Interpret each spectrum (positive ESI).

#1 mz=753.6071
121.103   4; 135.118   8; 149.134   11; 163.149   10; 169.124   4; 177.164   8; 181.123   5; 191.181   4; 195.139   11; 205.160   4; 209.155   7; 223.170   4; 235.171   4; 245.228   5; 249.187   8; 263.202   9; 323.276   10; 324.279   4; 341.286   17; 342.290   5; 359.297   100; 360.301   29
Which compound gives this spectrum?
Composition C48H81O6+; not identified further. Class: Steroids and steroid derivatives. (p = 1.00). RT 443 s.
Annotated peaks: m/z 359.297 C24H39O2+; m/z 341.286 C24H37O+; m/z 323.276 C24H35+; m/z 263.202 C17H27O2+; m/z 249.187 C16H25O2+; m/z 245.228 C18H29+; m/z 223.170 C14H23O2+; m/z 209.155 C13H21O2+; m/z 195.139 C12H19O2+; m/z 191.181 C14H23+; m/z 181.123 C11H17O2+; m/z 177.164 C13H21+; m/z 163.149 C12H19+; m/z 149.134 C11H17+; m/z 135.118 C10H15+

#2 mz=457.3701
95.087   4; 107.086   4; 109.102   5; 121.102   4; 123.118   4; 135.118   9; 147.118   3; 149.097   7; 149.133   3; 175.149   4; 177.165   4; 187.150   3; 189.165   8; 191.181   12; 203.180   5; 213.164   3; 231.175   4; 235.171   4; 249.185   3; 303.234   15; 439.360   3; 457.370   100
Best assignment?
Likely formula C30H48O3 ([M+H]+, ion C30H49O3+). Class: Prenol lipids. (p = 0.98). RT 452 s.
Annotated peaks: m/z 457.370 precursor; m/z 439.360 C30H47O2+ loss of H2O; m/z 303.234 C20H31O2+; m/z 249.185 C16H25O2+; m/z 235.171 C15H23O2+; m/z 231.175 C16H23O+; m/z 213.164 C16H21+; m/z 203.180 C15H23+; m/z 191.181 C14H23+; m/z 189.165 C14H21+; m/z 187.150 C14H19+; m/z 177.165 C13H21+; m/z 175.149 C13H19+; m/z 149.133 C11H17+; m/z 149.097 C10H13O+; m/z 147.118 C11H15+; m/z 135.118 C10H15+; m/z 123.118 C9H15+; m/z 121.102 C9H13+; m/z 109.102 C8H13+; m/z 107.086 C8H11+; m/z 95.087 C7H11+

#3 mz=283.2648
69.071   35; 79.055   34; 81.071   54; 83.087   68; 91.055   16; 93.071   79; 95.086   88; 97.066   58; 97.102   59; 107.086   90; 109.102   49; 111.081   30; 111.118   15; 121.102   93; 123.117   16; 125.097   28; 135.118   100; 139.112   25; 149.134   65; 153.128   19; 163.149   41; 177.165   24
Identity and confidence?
Composition C18H35O2+; not identified further. Class: Fatty Acyls. (p = 1.00). RT 454 s.
Annotated peaks: m/z 153.128 C10H17O+; m/z 149.134 C11H17+; m/z 139.112 C9H15O+; m/z 135.118 C10H15+; m/z 125.097 C8H13O+; m/z 123.117 C9H15+; m/z 121.102 C9H13+; m/z 111.118 C8H15+; m/z 111.081 C7H11O+; m/z 109.102 C8H13+; m/z 107.086 C8H11+; m/z 97.102 C7H13+; m/z 97.066 C6H9O+; m/z 95.086 C7H11+; m/z 93.071 C7H9+; m/z 91.055 C7H7+; m/z 83.087 C6H11+; m/z 81.071 C6H9+; m/z 79.055 C6H7+; m/z 69.071 C5H9+

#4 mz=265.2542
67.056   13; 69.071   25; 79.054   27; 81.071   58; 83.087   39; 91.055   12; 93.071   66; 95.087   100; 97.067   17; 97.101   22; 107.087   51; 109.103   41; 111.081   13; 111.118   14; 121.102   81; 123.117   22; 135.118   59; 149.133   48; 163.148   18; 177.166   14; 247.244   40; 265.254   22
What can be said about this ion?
Composition C18H33O+; not identified further. (p = 1.00). RT 454 s.
Annotated peaks: m/z 265.254 precursor; m/z 247.244 C18H31+ loss of H2O; m/z 177.166 C13H21+ loss of C5H12O; m/z 163.148 C12H19+; m/z 149.133 C11H17+; m/z 135.118 C10H15+; m/z 123.117 C9H15+; m/z 121.102 C9H13+; m/z 111.118 C8H15+; m/z 111.081 C7H11O+; m/z 109.103 C8H13+; m/z 107.087 C8H11+; m/z 97.101 C7H13+; m/z 95.087 C7H11+; m/z 93.071 C7H9+; m/z 91.055 C7H7+; m/z 83.087 C6H11+; m/z 81.071 C6H9+; m/z 79.054 C6H7+; m/z 69.071 C5H9+; m/z 67.056 C5H7+

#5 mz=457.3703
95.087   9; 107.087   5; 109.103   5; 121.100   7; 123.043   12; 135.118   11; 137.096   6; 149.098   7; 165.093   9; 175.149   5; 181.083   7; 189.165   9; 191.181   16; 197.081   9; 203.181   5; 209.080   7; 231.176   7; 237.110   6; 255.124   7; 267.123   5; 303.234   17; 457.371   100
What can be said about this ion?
Likely formula C30H48O3 ([M+H]+, ion C30H49O3+). Class: Prenol lipids. (p = 0.92). RT 455 s.
Annotated peaks: m/z 457.371 precursor; m/z 303.234 C20H31O2+; m/z 231.176 C16H23O+; m/z 203.181 C15H23+; m/z 191.181 C14H23+; m/z 189.165 C14H21+; m/z 175.149 C13H19+; m/z 165.093 C10H13O2+; m/z 149.098 C10H13O+; m/z 137.096 C9H13O+; m/z 135.118 C10H15+; m/z 123.043 C7H7O2+; m/z 121.100 C9H13+; m/z 107.087 C8H11+; m/z 95.087 C7H11+

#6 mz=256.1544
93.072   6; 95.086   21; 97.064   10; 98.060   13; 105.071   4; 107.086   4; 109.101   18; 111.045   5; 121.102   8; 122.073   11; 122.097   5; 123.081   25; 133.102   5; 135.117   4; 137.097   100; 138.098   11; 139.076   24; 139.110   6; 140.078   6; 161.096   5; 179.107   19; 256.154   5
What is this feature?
Composition C13H22NO4+; not identified further. (p = 0.97). RT 656 s.
Annotated peaks: m/z 256.154 precursor; m/z 179.107 C11H15O2+ loss of C2H7NO2; m/z 161.096 C11H13O+ loss of C2H9NO3; m/z 139.110 C9H15O+; m/z 139.076 C8H11O2+; m/z 137.097 C9H13O+; m/z 135.117 C10H15+; m/z 133.102 C10H13+; m/z 122.097 C8H12N+; m/z 121.102 C9H13+; m/z 111.045 C6H7O2+; m/z 109.101 C8H13+; m/z 107.086 C8H11+; m/z 105.071 C8H9+; m/z 98.060 C5H8NO+; m/z 97.064 C6H9O+; m/z 95.086 C7H11+; m/z 93.072 C7H9+

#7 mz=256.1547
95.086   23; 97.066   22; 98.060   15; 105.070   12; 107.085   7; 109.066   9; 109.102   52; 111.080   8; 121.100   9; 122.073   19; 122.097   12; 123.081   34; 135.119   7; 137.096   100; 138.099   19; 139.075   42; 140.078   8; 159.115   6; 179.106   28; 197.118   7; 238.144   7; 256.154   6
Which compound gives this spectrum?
Composition C13H22NO4+; not identified further. (p = 0.97). RT 688 s.
Annotated peaks: m/z 256.154 precursor; m/z 238.144 C13H20NO3+ loss of H2O; m/z 197.118 C11H17O3+ loss of C2H5NO; m/z 179.106 C11H15O2+ loss of C2H7NO2; m/z 139.075 C8H11O2+; m/z 137.096 C9H13O+; m/z 135.119 C10H15+; m/z 122.097 C8H12N+; m/z 121.100 C9H13+; m/z 111.080 C7H11O+; m/z 109.102 C8H13+; m/z 109.066 C7H9O+; m/z 107.085 C8H11+; m/z 105.070 C8H9+; m/z 98.060 C5H8NO+; m/z 97.066 C6H9O+; m/z 95.086 C7H11+

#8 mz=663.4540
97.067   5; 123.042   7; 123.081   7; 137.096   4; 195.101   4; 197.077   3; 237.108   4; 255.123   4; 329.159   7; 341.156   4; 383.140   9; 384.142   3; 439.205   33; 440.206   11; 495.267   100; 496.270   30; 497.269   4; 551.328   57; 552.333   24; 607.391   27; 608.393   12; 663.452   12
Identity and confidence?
C42H63O4P, [M+H]+: Tris(2,4-di-tert-butylphenyl)phosphate or an isomer (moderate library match). CC(C)(C)c1ccc(OP(=O)(Oc2ccc(C(C)(C)C)cc2C(C)(C)C)Oc2ccc(C(C)(C)C)cc2C(C)(C)C)c(C(C)(C)C)c1. Class: Organic phosphoric acids and derivatives. RT 690 s.
Annotated peaks: m/z 663.452 precursor; m/z 607.391 C38H56O4P+ loss of C4H8; m/z 551.328 C34H48O4P+; m/z 495.267 C30H40O4P+; m/z 439.205 C26H32O4P+; m/z 383.140 C22H24O4P+

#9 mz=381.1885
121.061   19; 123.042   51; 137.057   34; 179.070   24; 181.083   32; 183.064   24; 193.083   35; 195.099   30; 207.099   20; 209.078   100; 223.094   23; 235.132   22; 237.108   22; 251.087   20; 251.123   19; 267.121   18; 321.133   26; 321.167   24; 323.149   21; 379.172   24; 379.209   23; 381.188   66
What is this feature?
Likely formula C18H30O7 ([M+Na]+, ion C18H30NaO7+). (p = 0.92). RT 763 s.
Annotated peaks: m/z 381.188 precursor; m/z 321.167 C16H26NaO5+ loss of C2H4O2; m/z 321.133 C15H22NaO6+ loss of C3H8O; m/z 251.123 C12H20NaO4+; m/z 251.087 C11H16NaO5+; m/z 237.108 C11H18NaO4+; m/z 235.132 C12H20NaO3+; m/z 223.094 C10H16NaO4+; m/z 209.078 C9H14NaO4+; m/z 207.099 C10H16NaO3+; m/z 195.099 C9H16NaO3+; m/z 193.083 C9H14NaO3+; m/z 181.083 C8H14NaO3+; m/z 137.057 C6H10NaO2+; m/z 123.042 C5H8NaO2+; m/z 121.061 C6H10NaO+

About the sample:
Source: Homo sapiens
Acquired on: maXis
Preparation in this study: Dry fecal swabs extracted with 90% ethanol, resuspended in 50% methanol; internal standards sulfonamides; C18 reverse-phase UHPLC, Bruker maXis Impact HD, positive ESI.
Run details: method: C18 RP-UHPLC, positive ESI, Bruker maXis Impact HD; extract: 90% ethanol, resuspended in 50% methanol; material: feces (swab extract)
Study: feeding study
Keywords: human, fecal, swab wash test
